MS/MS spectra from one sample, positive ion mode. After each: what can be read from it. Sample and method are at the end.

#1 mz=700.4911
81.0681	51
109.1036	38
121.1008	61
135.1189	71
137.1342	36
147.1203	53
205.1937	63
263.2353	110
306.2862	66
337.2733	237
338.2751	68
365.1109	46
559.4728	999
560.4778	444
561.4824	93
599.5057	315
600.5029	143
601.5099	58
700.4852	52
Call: Lipid: PE 33:3 (C38H70NO8P, [M+H]+). Sum composition; the individual chains are not resolved. RT = 10.4 min.
Peaks:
  700.4852: C38H71NO8P+ precursor
  559.4728: C36H63O4+
  337.2733: C21H37O3+
  121.1008: C9H13+

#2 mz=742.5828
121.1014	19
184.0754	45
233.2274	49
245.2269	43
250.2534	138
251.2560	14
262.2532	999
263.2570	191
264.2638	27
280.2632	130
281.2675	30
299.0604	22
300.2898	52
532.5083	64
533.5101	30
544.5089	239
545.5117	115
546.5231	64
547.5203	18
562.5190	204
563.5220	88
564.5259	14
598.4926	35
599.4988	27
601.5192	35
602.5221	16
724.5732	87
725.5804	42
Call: Likely formula C42H79NO9 ([M+H]+, ion C42H80NO9+). Likely class: Sphingolipids. (p = 1.00). RT = 10.5 min.
Peaks:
  724.5732: C42H78NO8+ loss of H2O
  562.5190: C36H68NO3+
  546.5231: C36H68NO2+
  544.5089: C36H66NO2+
  532.5083: C35H66NO2+
  300.2898: C18H38NO2+
  280.2632: C18H34NO+
  262.2532: C18H32N+
  250.2534: C17H32N+
  245.2269: C18H29+
  184.0754: C12H10NO+

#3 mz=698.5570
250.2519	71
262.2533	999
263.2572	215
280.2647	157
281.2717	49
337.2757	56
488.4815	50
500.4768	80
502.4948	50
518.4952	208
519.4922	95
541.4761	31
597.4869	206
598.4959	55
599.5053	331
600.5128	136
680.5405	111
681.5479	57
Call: Likely formula C40H75NO8 ([M+H]+, ion C40H76NO8+). Likely class: Sphingolipids. (p = 0.96). RT = 10.2 min.
Peaks:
  600.5128: C39H68O4+•
  599.5053: C39H67O4+ loss of CH9NO4
  597.4869: C39H65O4+
  519.4922: C38H63+
  518.4952: C34H64NO2+
  488.4815: C33H62NO+
  280.2647: C18H34NO+
  262.2533: C18H32N+
  250.2519: C17H32N+

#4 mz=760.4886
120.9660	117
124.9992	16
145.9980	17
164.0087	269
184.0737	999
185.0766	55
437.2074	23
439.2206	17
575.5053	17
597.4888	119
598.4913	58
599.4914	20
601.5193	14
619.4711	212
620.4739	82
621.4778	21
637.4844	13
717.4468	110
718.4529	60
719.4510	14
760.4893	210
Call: Composition C41H72NNaO8P+; not identified further. Likely class: Glycerophospholipids. (p = 0.98). RT = 10.1 min.
Peaks:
  760.4893: C41H72NNaO8P+ precursor
  717.4468: C39H67NaO8P+ loss of C2H5N
  597.4888: C39H65O4+
  164.0087: C2H8NNaO4P+

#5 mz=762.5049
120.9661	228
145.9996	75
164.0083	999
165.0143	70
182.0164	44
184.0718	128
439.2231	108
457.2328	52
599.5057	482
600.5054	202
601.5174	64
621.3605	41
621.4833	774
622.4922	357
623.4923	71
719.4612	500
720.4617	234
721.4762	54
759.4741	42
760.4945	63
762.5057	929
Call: Composition C41H74NNaO8P+; not identified further. Likely class: Glycerophospholipids. (p = 0.95). RT = 11.4 min.
Peaks:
  762.5057: C41H74NNaO8P+ precursor
  721.4762: C39H71NaO8P+ loss of C2H3N
  719.4612: C39H69NaO8P+ loss of C2H5N
  622.4922: C35H70NNaO4P+
  621.4833: C39H66NaO4+
  599.5057: C39H67O4+
  164.0083: C2H8NNaO4P+
  145.9996: C4H5NO3P+

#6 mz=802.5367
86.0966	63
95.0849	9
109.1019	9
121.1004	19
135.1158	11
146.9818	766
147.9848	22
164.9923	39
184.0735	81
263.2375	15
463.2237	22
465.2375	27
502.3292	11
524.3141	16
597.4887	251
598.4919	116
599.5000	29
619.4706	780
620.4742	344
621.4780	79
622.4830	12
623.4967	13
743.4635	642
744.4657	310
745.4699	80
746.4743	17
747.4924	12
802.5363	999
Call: Lipid PC 36:5 (C44H78NO8P, [M+Na]+); chains and positions are not fixed. (p = 0.98). RT = 13.1 min.
Peaks:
  802.5363: C44H78NNaO8P+ precursor
  743.4635: C41H69NaO8P+ loss of C3H9N
  597.4887: C39H65O4+
  164.9923: C2H7NaO5P+
  146.9818: C2H5NaO4P+
  86.0966: C5H12N+

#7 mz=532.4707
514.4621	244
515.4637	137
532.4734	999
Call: Composition C34H62NO3+; not identified further. (p = 0.96). RT = 11.8 min.
Peaks:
  532.4734: C34H62NO3+ precursor
  514.4621: C34H60NO2+ loss of H2O

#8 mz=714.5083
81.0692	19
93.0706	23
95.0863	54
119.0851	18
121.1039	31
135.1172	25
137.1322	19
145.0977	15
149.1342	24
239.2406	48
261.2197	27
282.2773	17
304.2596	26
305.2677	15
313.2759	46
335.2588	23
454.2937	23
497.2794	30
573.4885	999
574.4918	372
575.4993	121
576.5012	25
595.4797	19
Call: Lipid: PE 34:3 (C39H72NO8P, [M+H]+). RT = 10.9 min.
Peaks:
  573.4885: C37H65O4+
  95.0863: C7H11+

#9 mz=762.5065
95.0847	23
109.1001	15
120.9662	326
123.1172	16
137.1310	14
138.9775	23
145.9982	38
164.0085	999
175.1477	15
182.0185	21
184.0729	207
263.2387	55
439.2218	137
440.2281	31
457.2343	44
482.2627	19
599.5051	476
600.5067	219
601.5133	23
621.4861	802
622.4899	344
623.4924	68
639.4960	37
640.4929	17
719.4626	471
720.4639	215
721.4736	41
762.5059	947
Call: Composition C41H74NNaO8P+; not identified further. Likely class: Glycerophospholipids. (p = 0.95). RT = 10.9 min.
Peaks:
  762.5059: C41H74NNaO8P+ precursor
  719.4626: C39H69NaO8P+ loss of C2H5N
  599.5051: C39H67O4+
  439.2218: C21H37NaO6P+
  164.0085: C2H8NNaO4P+

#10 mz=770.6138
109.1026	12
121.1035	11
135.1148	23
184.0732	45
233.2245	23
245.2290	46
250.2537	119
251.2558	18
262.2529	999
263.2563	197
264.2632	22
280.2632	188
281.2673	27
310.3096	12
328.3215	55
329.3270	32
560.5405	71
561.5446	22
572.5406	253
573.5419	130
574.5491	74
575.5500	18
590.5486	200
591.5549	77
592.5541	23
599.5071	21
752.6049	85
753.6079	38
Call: Lipid HexCer 38:2;O3 (C44H83NO9, [M+H]+); chains and positions are not fixed. (p = 0.99). RT = 11.0 min.
Peaks:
  752.6049: C44H82NO8+ loss of H2O
  590.5486: C38H72NO3+
  572.5406: C38H70NO2+
  560.5405: C37H70NO2+
  328.3215: C20H42NO2+
  280.2632: C18H34NO+
  262.2529: C18H32N+
  250.2537: C17H32N+

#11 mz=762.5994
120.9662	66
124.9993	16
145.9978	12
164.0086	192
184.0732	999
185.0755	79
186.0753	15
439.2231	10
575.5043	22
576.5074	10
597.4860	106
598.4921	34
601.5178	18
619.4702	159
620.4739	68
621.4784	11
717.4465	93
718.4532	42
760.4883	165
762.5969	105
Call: Lipid: PC 34:0 (C42H84NO8P, [M+H]+). Only the total of carbons and double bonds is known. RT = 10.1 min.
Peaks:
  762.5969: C42H85NO8P+ precursor
  619.4702: C34H68O7P+
  184.0732: C5H15NO4P+

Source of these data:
Source given for the study: food metagenome
Instrument: maXis
Preparation in this study: Standard ethanol extraction; C18 reversed-phase UHPLC; Bruker maXis Impact QTOF, positive polarity LC-MS/MS.
Sample metadata: extract: ethanol; method: C18 RP-UHPLC, positive mode, maXis Impact
Dataset: GFOP - Food - Plate20 fruit/veg
Keywords: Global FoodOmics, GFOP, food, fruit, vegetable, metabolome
